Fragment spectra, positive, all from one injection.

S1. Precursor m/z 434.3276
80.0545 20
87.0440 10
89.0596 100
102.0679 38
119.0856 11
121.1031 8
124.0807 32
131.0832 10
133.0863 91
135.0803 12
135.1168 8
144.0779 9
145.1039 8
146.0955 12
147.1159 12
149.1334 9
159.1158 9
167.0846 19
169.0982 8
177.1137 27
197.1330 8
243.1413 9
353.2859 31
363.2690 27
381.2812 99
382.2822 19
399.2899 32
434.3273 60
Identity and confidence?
Composition C26H44NO4+; not identified further. Estimated probability 0.91. Eluted at 2.9 min.
Fragment ions: 434.3273 = C26H44NO4+ (precursor) | 399.2899 = C26H39O3+ (loss of H2O + NH3) | 363.2690 = C26H35O+ (loss of H9NO3) | 353.2859 = C25H37O+ (loss of CH7NO3) | 197.1330 = C15H17+ | 149.1334 = C11H17+ | 135.1168 = C10H15+ | 135.0803 = C9H11O+ | 119.0856 = C9H11+ | 87.0440 = C4H7O2+

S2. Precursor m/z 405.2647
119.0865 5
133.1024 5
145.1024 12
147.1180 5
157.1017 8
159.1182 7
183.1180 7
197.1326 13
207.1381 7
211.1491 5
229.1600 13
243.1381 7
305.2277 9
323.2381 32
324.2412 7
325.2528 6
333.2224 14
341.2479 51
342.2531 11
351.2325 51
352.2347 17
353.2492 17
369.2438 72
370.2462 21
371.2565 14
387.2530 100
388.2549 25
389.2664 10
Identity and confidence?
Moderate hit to 3a-7,12-diketo-cholanic-acid, CC(CCC(=O)O)C1CCC2C3C(=O)CC4CC(O)CCC4(C)C3CC(=O)C12C; C24H36O5 as [M+H]+. The formula is firmer than the structure. Eluted at 3.1 min.
Fragment ions: 387.2530 = C24H35O4+ (loss of H2O) | 369.2438 = C24H33O3+ (loss of 2 H2O) | 351.2325 = C24H31O2+ (loss of 3 H2O) | 341.2479 = C23H33O2+ (loss of CH2O2 + H2O) | 333.2224 = C24H29O+ (loss of H8O4) | 323.2381 = C23H31O+ (loss of CH6O4) | 305.2277 = C23H29+ | 243.1381 = C16H19O2+ | 211.1491 = C16H19+ | 197.1326 = C15H17+

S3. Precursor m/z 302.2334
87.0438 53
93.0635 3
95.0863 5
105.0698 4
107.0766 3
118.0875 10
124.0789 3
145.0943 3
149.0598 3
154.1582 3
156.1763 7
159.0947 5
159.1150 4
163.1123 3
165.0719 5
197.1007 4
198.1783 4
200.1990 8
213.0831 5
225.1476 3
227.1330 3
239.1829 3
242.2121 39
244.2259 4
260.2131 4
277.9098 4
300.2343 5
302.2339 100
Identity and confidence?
Composition C16H32NO4+; not identified further. Estimated probability 0.91. Eluted at 3.1 min.
Fragment ions: 302.2339 = C16H32NO4+ (precursor) | 242.2121 = C14H28NO2+ (loss of C2H4O2) | 163.1123 = C11H15O+ | 154.1582 = C10H20N+ | 149.0598 = C9H9O2+ | 105.0698 = C8H9+ | 95.0863 = C7H11+ | 87.0438 = C4H7O2+

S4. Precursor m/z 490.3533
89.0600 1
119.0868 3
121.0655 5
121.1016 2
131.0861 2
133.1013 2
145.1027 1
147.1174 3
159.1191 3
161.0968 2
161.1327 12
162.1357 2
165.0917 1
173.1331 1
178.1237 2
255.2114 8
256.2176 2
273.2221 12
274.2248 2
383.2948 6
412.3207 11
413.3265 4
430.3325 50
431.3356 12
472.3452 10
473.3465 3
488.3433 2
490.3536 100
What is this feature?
Likely formula C29H47NO5 ([M+H]+, ion C29H48NO5+). Estimated probability 0.94. Eluted at 3.3 min.
Ranked candidates for C29H47NO5 [M+H]+: CC(=O)OC1CC(CO)CNC12OC1CC3C4CCC5CC(O)CCC5(C)C4CCC3(C)C1C2C (in silico), p=0.15 | CC(=O)OC1CCC2(C)C(CCC3C2CCC2(C)C3CC3OC4(NCC(CO)CC4O)C(C)C32)C1 (in silico), p=0.03 | something else, p=0.82
Fragment ions: 490.3536 = C29H48NO5+ (precursor) | 430.3325 = C27H44NO3+ (loss of C2H4O2) | 412.3207 = C27H42NO2+ (loss of C2H6O3) | 383.2948 = C26H39O2+ | 273.2221 = C19H29O+ | 255.2114 = C19H27+ | 178.1237 = C11H16NO+ | 161.1327 = C12H17+ | 161.0968 = C11H13O+ | 147.1174 = C11H15+ | 131.0861 = C10H11+ | 121.0655 = C8H9O+

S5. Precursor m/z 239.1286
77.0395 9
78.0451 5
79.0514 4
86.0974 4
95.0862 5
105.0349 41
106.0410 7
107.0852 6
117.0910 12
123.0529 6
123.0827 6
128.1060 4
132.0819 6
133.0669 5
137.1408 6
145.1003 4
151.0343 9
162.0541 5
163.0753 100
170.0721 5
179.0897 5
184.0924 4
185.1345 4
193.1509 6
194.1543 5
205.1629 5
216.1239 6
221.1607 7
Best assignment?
Likely formula C13H18O4 ([M+H]+, ion C13H19O4+). Estimated probability 0.90. Eluted at 3.3 min.
Ranked candidates for C13H18O4 [M+H]+: 1-(2-hydroxypropoxy)propan-2-yl benzoate, CC(O)COCC(C)OC(=O)c1ccccc1, p=0.35 | 1-(1-hydroxypropan-2-yloxy)propan-2-yl benzoate, CC(CO)OCC(C)OC(=O)c1ccccc1, p=0.09 | something else, p=0.56
Fragment ions: 163.0753 = C10H11O2+ (loss of C3H8O2) | 117.0910 = C6H13O2+ | 107.0852 = C8H11+ | 95.0862 = C7H11+ | 77.0395 = C6H5+

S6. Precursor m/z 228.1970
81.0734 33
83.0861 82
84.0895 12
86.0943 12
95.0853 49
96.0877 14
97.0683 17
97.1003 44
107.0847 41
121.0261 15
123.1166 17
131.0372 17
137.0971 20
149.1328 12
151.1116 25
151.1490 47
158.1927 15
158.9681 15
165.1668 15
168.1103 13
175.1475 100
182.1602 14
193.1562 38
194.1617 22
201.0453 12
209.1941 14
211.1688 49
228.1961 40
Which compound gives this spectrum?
Composition C13H26NO2+; not identified further. Estimated probability 0.98. Eluted at 3.5 min.
Fragment ions: 228.1961 = C13H26NO2+ (precursor) | 211.1688 = C13H23O2+ (loss of NH3) | 175.1475 = C13H19+ (loss of 2 H2O + NH3) | 151.1490 = C11H19+ (loss of C2H7NO2) | 151.1116 = C10H15O+ (loss of C3H11NO) | 149.1328 = C11H17+ (loss of C2H9NO2) | 123.1166 = C9H15+ | 107.0847 = C8H11+ | 97.1003 = C7H13+ | 95.0853 = C7H11+ | 83.0861 = C6H11+

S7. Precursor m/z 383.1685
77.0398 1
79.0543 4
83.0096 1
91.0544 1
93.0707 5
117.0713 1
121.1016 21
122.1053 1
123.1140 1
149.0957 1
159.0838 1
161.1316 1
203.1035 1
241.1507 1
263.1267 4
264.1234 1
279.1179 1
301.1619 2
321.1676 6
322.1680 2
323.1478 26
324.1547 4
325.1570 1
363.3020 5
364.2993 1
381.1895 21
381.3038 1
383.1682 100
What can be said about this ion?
Likely formula C17H28O8 ([M+Na]+, ion C17H28NaO8+). Estimated probability 0.96. Eluted at 3.6 min.
Ranked candidates for C17H28O8 [M+Na]+: 4,6,8-triacetyloxynonan-2-yl acetate, CC(=O)OC(C)CC(CC(CC(C)OC(C)=O)OC(C)=O)OC(C)=O, p=0.25 | [5-acetyloxy-3,3-bis(2-acetyloxyethyl)pentyl] acetate, CC(=O)OCCC(CCOC(C)=O)(CCOC(C)=O)CCOC(C)=O, p=0.23 | [(2R,3R,4R,5S)-3,4,5-triacetyloxynonan-2-yl] acetate, CCCCC(OC(C)=O)C(OC(C)=O)C(OC(C)=O)C(C)OC(C)=O, p=0.08 | something else, p=0.44
Fragment ions: 383.1682 = C17H28NaO8+ (precursor) | 323.1478 = C15H24NaO6+ (loss of C2H4O2) | 321.1676 = C16H26NaO5+ (loss of CH2O3) | 301.1619 = C13H26NaO6+ (loss of C4H2O2) | 263.1267 = C13H20NaO4+ | 121.1016 = C9H13+ | 93.0707 = C7H9+ | 83.0096 = C2H4NaO2+ | 79.0543 = C6H7+

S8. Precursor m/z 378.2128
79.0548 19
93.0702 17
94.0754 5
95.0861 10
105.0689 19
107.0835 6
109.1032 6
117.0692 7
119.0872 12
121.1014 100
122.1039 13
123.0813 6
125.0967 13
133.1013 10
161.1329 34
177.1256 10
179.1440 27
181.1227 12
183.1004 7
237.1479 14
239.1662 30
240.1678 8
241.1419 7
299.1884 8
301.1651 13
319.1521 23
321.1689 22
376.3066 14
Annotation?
Likely formula C17H28O8 ([M+NH4]+, ion C17H32NO8+). Estimated probability 0.93. Eluted at 3.6 min.
Ranked candidates for C17H28O8 [M+NH4]+: [5-acetyloxy-3,3-bis(2-acetyloxyethyl)pentyl] acetate, CC(=O)OCCC(CCOC(C)=O)(CCOC(C)=O)CCOC(C)=O, p=0.14 | 4,6,8-triacetyloxynonan-2-yl acetate, CC(=O)OC(C)CC(CC(CC(C)OC(C)=O)OC(C)=O)OC(C)=O, p=0.11 | [(2R,3R,4R,5S)-3,4,5-triacetyloxynonan-2-yl] acetate, CCCCC(OC(C)=O)C(OC(C)=O)C(OC(C)=O)C(C)OC(C)=O, p=0.06 | CC(=O)OCC(CCCCCC(COC(C)=O)OC(C)=O)OC(C)=O (in silico), p=0.03 | something else, p=0.66
Fragment ions: 301.1651 = C15H25O6+ (loss of C2H7NO2) | 237.1479 = C14H21O3+ | 181.1227 = C11H17O2+ | 179.1440 = C12H19O+ | 161.1329 = C12H17+ | 133.1013 = C10H13+ | 125.0967 = C8H13O+ | 123.0813 = C8H11O+ | 121.1014 = C9H13+ | 117.0692 = C9H9+ | 95.0861 = C7H11+ | 93.0702 = C7H9+ | 79.0548 = C6H7+

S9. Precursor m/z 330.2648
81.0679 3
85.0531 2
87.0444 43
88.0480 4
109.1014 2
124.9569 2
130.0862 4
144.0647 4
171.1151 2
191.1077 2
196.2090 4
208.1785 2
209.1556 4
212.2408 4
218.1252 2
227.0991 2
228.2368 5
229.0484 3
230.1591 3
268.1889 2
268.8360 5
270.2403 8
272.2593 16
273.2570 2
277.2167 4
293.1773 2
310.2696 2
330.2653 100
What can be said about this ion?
Composition C18H36NO4+; not identified further. Estimated probability 1.00. Eluted at 3.7 min.
Fragment ions: 330.2653 = C18H36NO4+ (precursor) | 277.2167 = C18H29O2+ (loss of 2 H2O + NH3) | 272.2593 = C16H34NO2+ (loss of C2H2O2) | 144.0647 = C6H10NO3+ | 130.0862 = C6H12NO2+ | 109.1014 = C8H13+ | 87.0444 = C4H7O2+

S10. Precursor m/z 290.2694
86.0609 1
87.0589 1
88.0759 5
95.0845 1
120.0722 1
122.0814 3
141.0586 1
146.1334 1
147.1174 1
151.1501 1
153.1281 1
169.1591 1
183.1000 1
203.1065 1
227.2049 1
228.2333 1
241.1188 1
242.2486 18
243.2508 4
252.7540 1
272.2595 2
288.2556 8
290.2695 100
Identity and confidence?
Composition C16H36NO3+; not identified further. Estimated probability 0.97. Eluted at 3.7 min.
Ranked candidates for C16H36NO3 [M]+: dodecyl-hydroxy-bis(2-hydroxyethyl)azanium, CCCCCCCCCCCC[N+](O)(CCO)CCO, p=0.30 | something else, p=0.70
Fragment ions: 290.2695 = C16H36NO3+ (precursor) | 272.2595 = C16H34NO2+ (loss of H2O) | 242.2486 = C15H32NO+ (loss of CH4O2) | 228.2333 = C14H30NO+ (loss of C2H6O2) | 153.1281 = C10H17O+ | 147.1174 = C11H15+ | 122.0814 = C4H12NO3+ | 88.0759 = C4H10NO+

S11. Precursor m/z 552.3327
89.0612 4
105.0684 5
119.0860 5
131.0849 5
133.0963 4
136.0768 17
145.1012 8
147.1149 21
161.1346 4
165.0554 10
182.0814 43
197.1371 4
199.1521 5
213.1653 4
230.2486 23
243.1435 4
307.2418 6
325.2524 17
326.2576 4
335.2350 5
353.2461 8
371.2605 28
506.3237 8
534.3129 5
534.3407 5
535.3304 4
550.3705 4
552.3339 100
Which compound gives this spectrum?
Likely formula C33H45NO6 ([M+H]+, ion C33H46NO6+). Estimated probability 0.92. Eluted at 3.8 min.
Ranked candidates for C33H45NO6 [M+H]+: CC(CCC(=O)NC(Cc1ccc(O)cc1)C(=O)O)C1CCC2C3CCC4CC(=O)CCC4(C)C3CC(=O)C12C (in silico), p=0.18 | something else, p=0.82
Fragment ions: 552.3339 = C33H46NO6+ (precursor) | 371.2605 = C27H33N+• | 353.2461 = C24H33O2+ | 325.2524 = C23H33O+ | 307.2418 = C23H31+ | 230.2486 = C14H32NO+ | 182.0814 = C9H12NO3+ | 165.0554 = C9H9O3+ | 145.1012 = C11H13+ | 136.0768 = C8H10NO+ | 131.0849 = C10H11+ | 119.0860 = C9H11+

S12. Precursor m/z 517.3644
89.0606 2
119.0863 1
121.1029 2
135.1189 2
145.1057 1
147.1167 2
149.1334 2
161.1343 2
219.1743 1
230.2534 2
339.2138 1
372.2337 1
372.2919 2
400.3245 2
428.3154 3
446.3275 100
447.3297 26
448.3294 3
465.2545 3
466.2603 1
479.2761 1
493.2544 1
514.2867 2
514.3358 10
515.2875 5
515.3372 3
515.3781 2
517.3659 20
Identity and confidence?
Unknown. Eluted at 3.8 min.

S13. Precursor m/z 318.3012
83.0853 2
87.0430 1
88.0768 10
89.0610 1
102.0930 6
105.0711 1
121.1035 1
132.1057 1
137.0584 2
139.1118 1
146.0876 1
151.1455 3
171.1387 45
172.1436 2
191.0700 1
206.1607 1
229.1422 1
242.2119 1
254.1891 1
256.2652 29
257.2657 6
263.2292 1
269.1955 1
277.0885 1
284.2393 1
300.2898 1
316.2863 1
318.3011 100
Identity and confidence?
Composition C18H40NO3+; not identified further. Estimated probability 0.96. Eluted at 3.8 min.
Fragment ions: 318.3011 = C18H40NO3+ (precursor) | 171.1387 = C10H19O2+ | 88.0768 = C4H10NO+ | 83.0853 = C6H11+

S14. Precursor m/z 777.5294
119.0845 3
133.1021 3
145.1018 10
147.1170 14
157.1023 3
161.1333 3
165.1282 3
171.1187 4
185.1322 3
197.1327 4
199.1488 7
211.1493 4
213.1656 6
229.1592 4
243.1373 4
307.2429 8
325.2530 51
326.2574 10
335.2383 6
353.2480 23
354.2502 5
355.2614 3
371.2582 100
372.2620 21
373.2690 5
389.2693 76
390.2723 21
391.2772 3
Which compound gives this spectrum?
Composition C48H73O8+; not identified further. Likely class: Steroids and steroid derivatives. Estimated probability 1.00. Eluted at 4.1 min.
Fragment ions: 389.2693 = C24H37O4+ | 371.2582 = C24H35O3+ | 353.2480 = C24H33O2+ | 335.2383 = C24H31O+ | 325.2530 = C23H33O+ | 307.2429 = C23H31+ | 199.1488 = C15H19+ | 147.1170 = C11H15+ | 145.1018 = C11H13+

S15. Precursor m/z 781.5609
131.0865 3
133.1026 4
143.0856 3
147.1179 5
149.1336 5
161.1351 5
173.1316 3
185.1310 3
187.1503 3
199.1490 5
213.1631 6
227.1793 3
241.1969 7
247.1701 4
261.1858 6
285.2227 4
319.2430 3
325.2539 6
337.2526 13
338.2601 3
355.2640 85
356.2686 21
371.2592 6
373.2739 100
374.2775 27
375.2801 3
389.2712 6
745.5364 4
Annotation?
Composition C48H77O8+; not identified further. Estimated probability 1.00. Eluted at 4.1 min.
Fragment ions: 373.2739 = C24H37O3+ | 371.2592 = C24H35O3+ | 355.2640 = C24H35O2+ | 337.2526 = C24H33O+ | 325.2539 = C23H33O+ | 261.1858 = C17H25O2+ | 213.1631 = C16H21+ | 199.1490 = C15H19+ | 149.1336 = C11H17+ | 147.1179 = C11H15+

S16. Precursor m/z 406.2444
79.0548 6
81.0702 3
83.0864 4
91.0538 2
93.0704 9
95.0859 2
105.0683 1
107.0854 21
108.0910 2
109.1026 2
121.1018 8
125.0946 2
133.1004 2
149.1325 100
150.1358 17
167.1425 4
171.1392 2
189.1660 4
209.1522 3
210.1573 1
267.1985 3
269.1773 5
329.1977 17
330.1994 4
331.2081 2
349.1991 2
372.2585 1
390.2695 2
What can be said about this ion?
Likely formula C19H32O8 ([M+NH4]+, ion C19H36NO8+). Estimated probability 0.97. Eluted at 4.2 min.
Fragment ions: 329.1977 = C17H29O6+ (loss of C2H7NO2) | 167.1425 = C11H19O+ | 149.1325 = C11H17+ | 121.1018 = C9H13+ | 107.0854 = C8H11+ | 93.0704 = C7H9+ | 83.0864 = C6H11+ | 79.0548 = C6H7+

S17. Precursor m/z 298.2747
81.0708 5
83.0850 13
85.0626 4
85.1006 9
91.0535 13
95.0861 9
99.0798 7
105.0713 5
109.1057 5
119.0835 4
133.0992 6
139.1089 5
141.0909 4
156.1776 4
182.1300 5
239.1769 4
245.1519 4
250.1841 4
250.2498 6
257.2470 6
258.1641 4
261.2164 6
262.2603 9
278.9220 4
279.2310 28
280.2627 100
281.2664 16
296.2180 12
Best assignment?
Composition C18H36NO2+; not identified further. Estimated probability 0.97. Eluted at 4.2 min.
Fragment ions: 280.2627 = C18H34NO+ (loss of H2O) | 257.2470 = C16H33O2+ (loss of C2H3N) | 141.0909 = C8H13O2+ | 99.0798 = C6H11O+ | 95.0861 = C7H11+ | 91.0535 = C7H7+ | 85.1006 = C6H13+ | 83.0850 = C6H11+ | 81.0708 = C6H9+

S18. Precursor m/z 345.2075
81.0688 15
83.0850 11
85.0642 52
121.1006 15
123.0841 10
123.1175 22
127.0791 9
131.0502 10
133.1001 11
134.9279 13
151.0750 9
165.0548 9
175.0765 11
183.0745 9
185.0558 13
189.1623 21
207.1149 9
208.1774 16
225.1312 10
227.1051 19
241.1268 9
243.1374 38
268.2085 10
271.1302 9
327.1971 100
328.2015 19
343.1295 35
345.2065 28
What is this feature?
Composition C21H29O4+; not identified further. Estimated probability 0.98. Eluted at 4.2 min.
Ranked candidates for C21H28O4 [M+H]+: 21-hydroxypregn-4-ene-3,11,20-trione, CC12CCC(=O)C=C1CCC1C2C(=O)CC2(C)C(C(=O)CO)CCC12, p=0.25 | something else, p=0.75
Fragment ions: 345.2065 = C21H29O4+ (precursor) | 327.1971 = C21H27O3+ (loss of H2O) | 243.1374 = C16H19O2+ | 175.0765 = C11H11O2+ | 165.0548 = C9H9O3+ | 151.0750 = C9H11O2+ | 131.0502 = C9H7O+ | 123.1175 = C9H15+ | 121.1006 = C9H13+ | 85.0642 = C5H9O+ | 83.0850 = C6H11+

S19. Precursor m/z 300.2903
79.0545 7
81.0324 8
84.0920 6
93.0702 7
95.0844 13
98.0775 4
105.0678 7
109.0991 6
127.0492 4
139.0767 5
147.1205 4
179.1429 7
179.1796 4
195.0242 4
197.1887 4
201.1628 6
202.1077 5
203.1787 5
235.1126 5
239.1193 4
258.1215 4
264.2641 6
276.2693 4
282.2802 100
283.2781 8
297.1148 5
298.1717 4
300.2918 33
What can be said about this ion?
Composition C18H38NO2+; not identified further. Estimated probability 1.00. Eluted at 4.4 min.
Fragment ions: 300.2918 = C18H38NO2+ (precursor) | 282.2802 = C18H36NO+ (loss of H2O) | 93.0702 = C7H9+ | 79.0545 = C6H7+

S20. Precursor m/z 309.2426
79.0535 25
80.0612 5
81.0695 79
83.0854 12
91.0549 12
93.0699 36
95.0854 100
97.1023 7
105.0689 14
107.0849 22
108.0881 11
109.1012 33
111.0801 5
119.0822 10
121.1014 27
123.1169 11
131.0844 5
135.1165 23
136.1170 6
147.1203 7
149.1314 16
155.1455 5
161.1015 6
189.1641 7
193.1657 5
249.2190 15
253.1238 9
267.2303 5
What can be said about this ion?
Composition C19H33O3+; not identified further. Estimated probability 1.00. Eluted at 4.8 min.
Fragment ions: 189.1641 = C14H21+ | 135.1165 = C10H15+ | 123.1169 = C9H15+ | 121.1014 = C9H13+ | 111.0801 = C7H11O+ | 109.1012 = C8H13+ | 107.0849 = C8H11+ | 97.1023 = C7H13+ | 95.0854 = C7H11+ | 93.0699 = C7H9+ | 91.0549 = C7H7+ | 83.0854 = C6H11+ | 81.0695 = C6H9+ | 79.0535 = C6H7+

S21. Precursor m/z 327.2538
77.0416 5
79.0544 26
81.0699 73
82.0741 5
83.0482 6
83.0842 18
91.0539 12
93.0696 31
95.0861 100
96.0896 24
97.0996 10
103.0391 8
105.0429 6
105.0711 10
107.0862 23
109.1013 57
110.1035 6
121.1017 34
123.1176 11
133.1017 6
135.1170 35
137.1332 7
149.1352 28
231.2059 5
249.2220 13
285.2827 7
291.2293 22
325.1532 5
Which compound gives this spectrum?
Likely formula C19H34O4 ([M+H]+, ion C19H35O4+). Estimated probability 0.81. Eluted at 4.8 min.
Ranked candidates for C19H34O4 [M+H]+: Avocadyne Acetate, C#CCCCCCCCCCCCC(O)CC(O)COC(C)=O, p=0.30 | 1,2-dihydroxyheptadec-16-yn-4-yl acetate, C#CCCCCCCCCCCCC(CC(O)CO)OC(C)=O, p=0.05 | something else, p=0.65
Fragment ions: 249.2220 = C17H29O+ (loss of C2H6O3) | 137.1332 = C10H17+ | 135.1170 = C10H15+ | 133.1017 = C10H13+ | 123.1176 = C9H15+ | 121.1017 = C9H13+ | 109.1013 = C8H13+ | 107.0862 = C8H11+ | 103.0391 = C4H7O3+ | 95.0861 = C7H11+ | 93.0696 = C7H9+ | 91.0539 = C7H7+ | 81.0699 = C6H9+ | 79.0544 = C6H7+

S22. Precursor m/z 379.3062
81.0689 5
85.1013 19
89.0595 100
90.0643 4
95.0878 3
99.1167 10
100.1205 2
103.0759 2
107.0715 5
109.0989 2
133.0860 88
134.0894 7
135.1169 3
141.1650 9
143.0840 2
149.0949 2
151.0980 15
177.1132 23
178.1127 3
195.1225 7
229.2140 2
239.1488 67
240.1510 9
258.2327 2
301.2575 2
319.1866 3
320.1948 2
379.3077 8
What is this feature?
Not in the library, but it fragments like Laureth-5 (CCCCCCCCCCCCOCCOCCOCCOCCOCCO) offset by -28.0313 = -C2H4. That gives C20H42O6 ([M+H]+). Reads as C2H4 fewer (chain two carbons shorter). The scaffold is a hypothesis. Eluted at 4.9 min.
Fragment ions: 379.3077 = C20H43O6+ (precursor) | 239.1488 = C10H23O6+ | 195.1225 = C8H19O5+ | 177.1132 = C8H17O4+ | 133.0860 = C6H13O3+ | 99.1167 = C7H15+ | 89.0595 = C4H9O2+ | 85.1013 = C6H13+

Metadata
Species: Homo sapiens
Instrument: maXis
Material: feces (swab extract)
Extract: 90% ethanol
Title: AMG 500 09202016
